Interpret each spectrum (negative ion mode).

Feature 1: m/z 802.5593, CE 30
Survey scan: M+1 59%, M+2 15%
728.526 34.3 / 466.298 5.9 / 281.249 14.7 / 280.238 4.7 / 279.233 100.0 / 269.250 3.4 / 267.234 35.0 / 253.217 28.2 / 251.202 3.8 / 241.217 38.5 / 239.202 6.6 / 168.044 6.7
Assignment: PC 33:2, C41H78NO8P, [M+CH3COO]-; phosphatidylcholine by its class-specific fragments. Only the total of carbons and double bonds is known. Elutes at 589 s.
Peak formulas, by exact mass: 168.044 C4H11NO4P-; 239.202 C15H27O2-; 241.217 C15H29O2-; 253.217 C16H29O2-; 267.234 C17H31O2-; 279.233 C18H31O2-; 281.249 C18H33O2-

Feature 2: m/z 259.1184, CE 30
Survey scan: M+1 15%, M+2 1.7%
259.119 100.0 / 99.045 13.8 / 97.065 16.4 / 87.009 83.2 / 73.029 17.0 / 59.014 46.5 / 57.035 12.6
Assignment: Ion formula C12H19O6-; adduct and structure open. Elutes at 589 s.
Peak formulas, by exact mass: 57.035 C3H5O-; 59.014 C2H3O2-; 73.029 C3H5O2-; 87.009 C3H3O3-; 97.065 C6H9O-; 99.045 C5H7O2-; 259.119 C12H19O6- precursor

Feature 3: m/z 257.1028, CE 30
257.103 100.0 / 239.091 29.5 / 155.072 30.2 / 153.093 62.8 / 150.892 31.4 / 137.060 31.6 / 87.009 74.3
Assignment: Ion formula C12H17O6-; adduct and structure open. Elutes at 589 s.
Peak formulas, by exact mass: 87.009 C3H3O3-; 137.060 C8H9O2-; 153.093 C9H13O2-; 155.072 C8H11O3-; 257.103 C12H17O6- precursor

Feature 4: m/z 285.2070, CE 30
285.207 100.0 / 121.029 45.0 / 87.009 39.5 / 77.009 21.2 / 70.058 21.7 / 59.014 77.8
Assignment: Ion formula C16H29O4-; adduct and structure open. Elutes at 590 s.
Peak formulas, by exact mass: 59.014 C2H3O2-; 87.009 C3H3O3-; 121.029 C7H5O2-; 285.207 C16H29O4- precursor

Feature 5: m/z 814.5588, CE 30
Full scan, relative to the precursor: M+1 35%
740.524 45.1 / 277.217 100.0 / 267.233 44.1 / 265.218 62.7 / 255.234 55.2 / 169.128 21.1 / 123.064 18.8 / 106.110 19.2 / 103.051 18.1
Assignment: Lipid: PC 34:3 (C42H78NO8P, [M+CH3COO]-). Elutes at 590 s.
Peak formulas, by exact mass: 265.218 C17H29O2-; 267.233 C17H31O2-; 277.217 C18H29O2-; 740.524 C41H75NO8P- (loss of C3H6O2)

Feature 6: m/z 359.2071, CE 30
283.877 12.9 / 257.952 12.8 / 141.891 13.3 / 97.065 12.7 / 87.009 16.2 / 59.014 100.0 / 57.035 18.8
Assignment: Ion formula C18H31O7-; adduct and structure open. Elutes at 590 s.
Peak formulas, by exact mass: 57.035 C3H5O-; 59.014 C2H3O2-; 87.009 C3H3O3-; 97.065 C6H9O-

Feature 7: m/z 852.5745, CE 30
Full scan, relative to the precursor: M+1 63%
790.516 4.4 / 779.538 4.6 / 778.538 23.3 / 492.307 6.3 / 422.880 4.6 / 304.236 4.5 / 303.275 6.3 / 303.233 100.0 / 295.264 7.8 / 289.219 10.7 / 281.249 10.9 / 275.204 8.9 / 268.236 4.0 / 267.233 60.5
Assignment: Level 3: PC 17:1_20:4 | C45H80NO8P | [M+CH3COO]-. Elutes at 591 s.
Peak formulas, by exact mass: 267.233 C17H31O2-; 281.249 C18H33O2-; 295.264 C19H35O2-; 303.233 C20H31O2-; 778.538 C44H77NO8P- (loss of C3H6O2)

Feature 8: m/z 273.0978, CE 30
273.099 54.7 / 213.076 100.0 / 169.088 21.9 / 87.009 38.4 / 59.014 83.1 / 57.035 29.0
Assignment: Ion formula C12H17O7-; adduct and structure open. Elutes at 591 s.
Peak formulas, by exact mass: 57.035 C3H5O-; 59.014 C2H3O2-; 87.009 C3H3O3-; 169.088 C9H13O3-; 213.076 C10H13O5- (loss of C2H4O2); 273.099 C12H17O7- precursor

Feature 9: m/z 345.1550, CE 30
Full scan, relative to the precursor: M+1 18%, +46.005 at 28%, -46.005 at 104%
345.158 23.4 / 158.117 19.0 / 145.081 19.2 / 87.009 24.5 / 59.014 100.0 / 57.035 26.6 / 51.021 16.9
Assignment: Ion formula C16H25O8-; adduct and structure open. Elutes at 591 s.
Peak formulas, by exact mass: 57.035 C3H5O-; 59.014 C2H3O2-; 87.009 C3H3O3-; 345.158 C16H25O8- precursor

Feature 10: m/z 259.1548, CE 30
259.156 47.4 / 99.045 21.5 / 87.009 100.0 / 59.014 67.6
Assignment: Ion formula C13H23O5-; adduct and structure open. Elutes at 591 s.
Peak formulas, by exact mass: 59.014 C2H3O2-; 87.009 C3H3O3-; 99.045 C5H7O2-; 259.156 C13H23O5- precursor

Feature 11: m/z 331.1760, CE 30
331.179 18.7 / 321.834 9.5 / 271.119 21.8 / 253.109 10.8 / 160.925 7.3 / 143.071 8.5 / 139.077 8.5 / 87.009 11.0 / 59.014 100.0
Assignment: Ion formula C16H27O7-; adduct and structure open. Elutes at 591 s.
Peak formulas, by exact mass: 59.014 C2H3O2-; 87.009 C3H3O3-; 139.077 C8H11O2-; 143.071 C7H11O3-; 271.119 C13H19O6- (loss of C3H8O); 331.179 C16H27O7- precursor

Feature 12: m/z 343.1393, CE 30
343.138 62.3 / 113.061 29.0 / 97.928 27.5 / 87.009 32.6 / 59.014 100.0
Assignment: Ion formula C16H23O8-; adduct and structure open. Elutes at 591 s.
Peak formulas, by exact mass: 59.014 C2H3O2-; 87.009 C3H3O3-; 113.061 C6H9O2-; 343.138 C16H23O8- precursor

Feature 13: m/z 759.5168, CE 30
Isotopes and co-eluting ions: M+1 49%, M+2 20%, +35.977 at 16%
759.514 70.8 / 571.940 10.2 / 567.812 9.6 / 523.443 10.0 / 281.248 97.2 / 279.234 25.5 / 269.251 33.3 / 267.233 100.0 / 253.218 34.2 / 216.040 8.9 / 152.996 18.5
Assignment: Head-group and chain ions give phosphatidylglycerol (or its isomer BMP): PG 17:1_18:1, C41H77O10P, [M-H]-. Chain lengths come from the fragments; sn-positions and double-bond positions are open. Elutes at 591 s.
Peak formulas, by exact mass: 152.996 C3H6O5P-; 253.218 C16H29O2-; 267.233 C17H31O2-; 281.248 C18H33O2-; 759.514 C41H76O10P- precursor

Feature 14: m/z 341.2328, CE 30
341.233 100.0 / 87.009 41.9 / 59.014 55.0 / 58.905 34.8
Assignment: Ion formula C19H33O5-; adduct and structure open. Elutes at 592 s.
Peak formulas, by exact mass: 59.014 C2H3O2-; 87.009 C3H3O3-; 341.233 C19H33O5- precursor

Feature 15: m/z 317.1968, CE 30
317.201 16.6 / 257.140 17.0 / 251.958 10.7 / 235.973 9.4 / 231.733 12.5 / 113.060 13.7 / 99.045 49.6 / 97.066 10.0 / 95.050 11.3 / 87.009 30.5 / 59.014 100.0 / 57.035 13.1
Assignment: Ion formula C16H29O6-; adduct and structure open. Elutes at 592 s.
Peak formulas, by exact mass: 57.035 C3H5O-; 59.014 C2H3O2-; 87.009 C3H3O3-; 95.050 C6H7O-; 97.066 C6H9O-; 99.045 C5H7O2-; 113.060 C6H9O2-; 257.140 C13H21O5- (loss of C3H8O)

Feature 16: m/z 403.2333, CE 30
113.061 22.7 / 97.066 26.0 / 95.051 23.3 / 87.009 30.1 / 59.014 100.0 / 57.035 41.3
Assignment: Ion formula C20H35O8-; adduct and structure open. Elutes at 592 s.
Peak formulas, by exact mass: 57.035 C3H5O-; 59.014 C2H3O2-; 87.009 C3H3O3-; 95.051 C6H7O-; 97.066 C6H9O-; 113.061 C6H9O2-

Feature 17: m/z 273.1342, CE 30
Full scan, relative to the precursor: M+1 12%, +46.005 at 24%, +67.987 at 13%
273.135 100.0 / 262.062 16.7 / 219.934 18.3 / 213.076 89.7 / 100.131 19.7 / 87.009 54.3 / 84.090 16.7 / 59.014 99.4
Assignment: Ion formula C13H21O6-; adduct and structure open. Elutes at 592 s.
Peak formulas, by exact mass: 59.014 C2H3O2-; 87.009 C3H3O3-; 213.076 C10H13O5- (loss of C3H8O); 273.135 C13H21O6- precursor

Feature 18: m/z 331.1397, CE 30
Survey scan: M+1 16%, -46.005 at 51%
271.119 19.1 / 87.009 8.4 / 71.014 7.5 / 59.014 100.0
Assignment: Ion formula C15H23O8-; adduct and structure open. Elutes at 592 s.
Peak formulas, by exact mass: 59.014 C2H3O2-; 71.014 C3H3O2-; 87.009 C3H3O3-; 271.119 C13H19O6- (loss of C2H4O2)

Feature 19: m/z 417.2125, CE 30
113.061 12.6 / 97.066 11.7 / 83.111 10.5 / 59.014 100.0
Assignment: Ion formula C20H33O9-; adduct and structure open. Elutes at 592 s.
Peak formulas, by exact mass: 59.014 C2H3O2-; 97.066 C6H9O-; 113.061 C6H9O2-

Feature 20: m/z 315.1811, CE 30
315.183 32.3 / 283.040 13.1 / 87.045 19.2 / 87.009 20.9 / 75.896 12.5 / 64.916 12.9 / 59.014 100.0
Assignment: Ion formula C16H27O6-; adduct and structure open. Elutes at 593 s.
Peak formulas, by exact mass: 59.014 C2H3O2-; 87.009 C3H3O3-; 87.045 C4H7O2-; 315.183 C16H27O6- precursor

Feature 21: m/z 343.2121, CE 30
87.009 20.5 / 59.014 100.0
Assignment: Ion formula C18H31O6-; adduct and structure open. Elutes at 593 s.
Peak formulas, by exact mass: 59.014 C2H3O2-; 87.009 C3H3O3-

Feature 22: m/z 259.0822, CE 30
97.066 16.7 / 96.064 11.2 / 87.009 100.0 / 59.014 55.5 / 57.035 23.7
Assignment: Ion formula C11H15O7-; adduct and structure open. Elutes at 593 s.
Peak formulas, by exact mass: 57.035 C3H5O-; 59.014 C2H3O2-; 87.009 C3H3O3-; 97.066 C6H9O-

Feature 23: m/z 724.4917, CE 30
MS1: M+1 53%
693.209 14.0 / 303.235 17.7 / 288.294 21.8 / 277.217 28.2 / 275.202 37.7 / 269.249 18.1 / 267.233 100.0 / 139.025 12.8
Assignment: Ion C40H71NO8P-, likely [M-H]- of C40H72NO8P; structure open. Class: Glycerophospholipids. Elutes at 593 s.
Peak formulas, by exact mass: 267.233 C17H31O2-; 269.249 C17H33O2-; 275.202 C18H27O2-; 277.217 C18H29O2-

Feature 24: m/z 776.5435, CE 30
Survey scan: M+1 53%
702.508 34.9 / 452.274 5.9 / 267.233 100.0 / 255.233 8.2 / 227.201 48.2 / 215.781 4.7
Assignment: Level 3: PC 14:0_17:1 | C39H76NO8P | [M+CH3COO]-. Double-bond positions are not determined. Elutes at 594 s.
Peak formulas, by exact mass: 255.233 C16H31O2-; 267.233 C17H31O2-; 702.508 C38H73NO8P- (loss of C3H6O2)

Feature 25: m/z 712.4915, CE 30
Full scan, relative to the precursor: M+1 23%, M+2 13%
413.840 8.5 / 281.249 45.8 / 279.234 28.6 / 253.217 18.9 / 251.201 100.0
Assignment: Ion C39H71NO8P-, likely [M-H]- of C39H72NO8P; structure open. Class: Glycerophospholipids. Elutes at 594 s.
Peak formulas, by exact mass: 251.201 C16H27O2-; 253.217 C16H29O2-; 279.234 C18H31O2-; 281.249 C18H33O2-

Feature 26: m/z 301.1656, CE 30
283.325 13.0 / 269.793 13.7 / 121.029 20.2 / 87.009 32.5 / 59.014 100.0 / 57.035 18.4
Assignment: Ion formula C15H25O6-; adduct and structure open. Elutes at 594 s.
Peak formulas, by exact mass: 57.035 C3H5O-; 59.014 C2H3O2-; 87.009 C3H3O3-; 121.029 C7H5O2-

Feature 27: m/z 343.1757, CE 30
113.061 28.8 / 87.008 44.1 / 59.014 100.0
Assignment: Ion formula C17H27O7-; adduct and structure open. Elutes at 594 s.
Peak formulas, by exact mass: 59.014 C2H3O2-; 87.008 C3H3O3-; 113.061 C6H9O2-

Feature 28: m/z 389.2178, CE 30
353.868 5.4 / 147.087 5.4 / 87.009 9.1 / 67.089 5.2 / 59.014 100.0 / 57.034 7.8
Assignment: Ion formula C19H33O8-; adduct and structure open. Elutes at 595 s.
Peak formulas, by exact mass: 57.034 C3H5O-; 59.014 C2H3O2-; 87.009 C3H3O3-

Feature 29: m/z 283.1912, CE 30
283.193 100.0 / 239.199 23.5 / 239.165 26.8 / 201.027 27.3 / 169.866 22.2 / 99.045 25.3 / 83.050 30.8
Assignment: Ion formula C16H27O4-; adduct and structure open. Elutes at 595 s.
Peak formulas, by exact mass: 83.050 C5H7O-; 99.045 C5H7O2-; 239.165 C14H23O3- (loss of C2H4O); 283.193 C16H27O4- precursor

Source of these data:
Species: Caenorhabditis elegans
Instrument: Thermo Orbitrap ID-X Tribrid
Time: day 1 adult
Medium: NGM plates with OP50, 51 mM NaCl
Genotype: osm-8(dr170) mutant
Method: negative mode lipidomics, C18
Material: whole worms (day 1 adults)
Sample: sample source: C.Elegans tissue
Dataset: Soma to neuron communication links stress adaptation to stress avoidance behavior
